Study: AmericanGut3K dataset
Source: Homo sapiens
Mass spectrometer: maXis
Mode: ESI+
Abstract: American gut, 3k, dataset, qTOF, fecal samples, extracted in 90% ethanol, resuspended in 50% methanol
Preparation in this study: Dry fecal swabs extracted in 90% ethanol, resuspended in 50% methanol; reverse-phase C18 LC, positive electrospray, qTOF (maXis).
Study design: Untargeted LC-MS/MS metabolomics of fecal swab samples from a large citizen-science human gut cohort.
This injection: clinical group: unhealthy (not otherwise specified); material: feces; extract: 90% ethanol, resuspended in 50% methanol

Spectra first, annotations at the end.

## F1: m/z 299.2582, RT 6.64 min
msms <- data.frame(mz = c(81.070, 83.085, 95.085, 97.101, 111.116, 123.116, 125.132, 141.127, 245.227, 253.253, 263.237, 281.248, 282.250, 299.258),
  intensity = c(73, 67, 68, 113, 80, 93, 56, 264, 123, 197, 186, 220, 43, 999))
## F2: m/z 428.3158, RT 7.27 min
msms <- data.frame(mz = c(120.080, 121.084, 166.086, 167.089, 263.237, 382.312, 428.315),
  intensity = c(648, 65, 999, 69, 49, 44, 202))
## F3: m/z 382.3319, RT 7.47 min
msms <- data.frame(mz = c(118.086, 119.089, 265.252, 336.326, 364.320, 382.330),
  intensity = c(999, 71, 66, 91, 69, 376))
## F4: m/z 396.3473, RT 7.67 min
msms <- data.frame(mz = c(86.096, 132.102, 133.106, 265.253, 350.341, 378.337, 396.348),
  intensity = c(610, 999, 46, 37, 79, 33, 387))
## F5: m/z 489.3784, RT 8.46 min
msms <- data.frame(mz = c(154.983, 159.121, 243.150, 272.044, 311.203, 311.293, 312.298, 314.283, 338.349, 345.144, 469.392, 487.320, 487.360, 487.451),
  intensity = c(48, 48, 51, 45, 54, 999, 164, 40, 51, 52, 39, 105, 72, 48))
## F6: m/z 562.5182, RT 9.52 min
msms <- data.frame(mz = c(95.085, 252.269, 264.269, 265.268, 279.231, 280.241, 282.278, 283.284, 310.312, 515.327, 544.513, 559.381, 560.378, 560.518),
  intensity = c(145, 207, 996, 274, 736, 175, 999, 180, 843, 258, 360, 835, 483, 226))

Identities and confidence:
F1 (299.2582): Composition C18H35O3+; not identified further. Likely class: Fatty Acyls.
Peak formulas, by exact mass: 81.070 C6H9+; 83.085 C6H11+; 95.085 C7H11+; 97.101 C7H13+; 111.116 C8H15+; 123.116 C9H15+; 125.132 C9H17+; 141.127 C9H17O+; 253.253 C17H33O+ (CH2O2 lost); 263.237 C18H31O+ (2 H2O lost); 281.248 C18H33O2+ (H2O lost); 299.258 precursor
F2 (428.3158): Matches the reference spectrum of FA 18:2 amide of phenylalanine: C27H41NO3, ion [M+H]+.
Peak formulas, by exact mass: 120.080 C8H10N+; 166.086 C9H12NO2+; 263.237 C18H31O+; 428.315 precursor
F3 (382.3319): FA 18:1 amide of valine, C23H43NO3, [M+H]+ (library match).
Peak formulas, by exact mass: 118.086 C5H12NO2+; 265.252 C18H33O+; 336.326 C22H42NO+ (CH2O2 lost); 364.320 C23H42NO2+ (H2O lost); 382.330 precursor
F4 (396.3473): FA 18:1 amide of leucine, C24H45NO3, [M+H]+ (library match).
Peak formulas, by exact mass: 86.096 C5H12N+; 132.102 C6H14NO2+; 265.253 C18H33O+; 350.341 C23H44NO+ (CH2O2 lost); 378.337 C24H44NO2+ (H2O lost); 396.348 precursor
F5 (489.3784): Ion C27H53O7+, likely [M+H]+ of C27H52O7; structure open.
Peak formulas, by exact mass: 311.293 C20H39O2+
Candidates for C27H52O7 [M+H]+, with the chance of each: CCCCCCCCCCCCCCCCCC(=O)OCCOCCOCCOCCC(=O)O (0.23); CCCCCCCCCCCCCCCCCC(=O)OCCOCCOCCOCC(=O)OC (0.04); other (0.73)
F6 (562.5182): Cer 18:1;O2/18:2, C36H67NO3, [M+H]+; ceramide by its class-specific fragments.
Peak formulas, by exact mass: 95.085 C7H11+; 264.269 C18H34N+; 279.231 C18H31O2+; 282.278 C18H36NO+
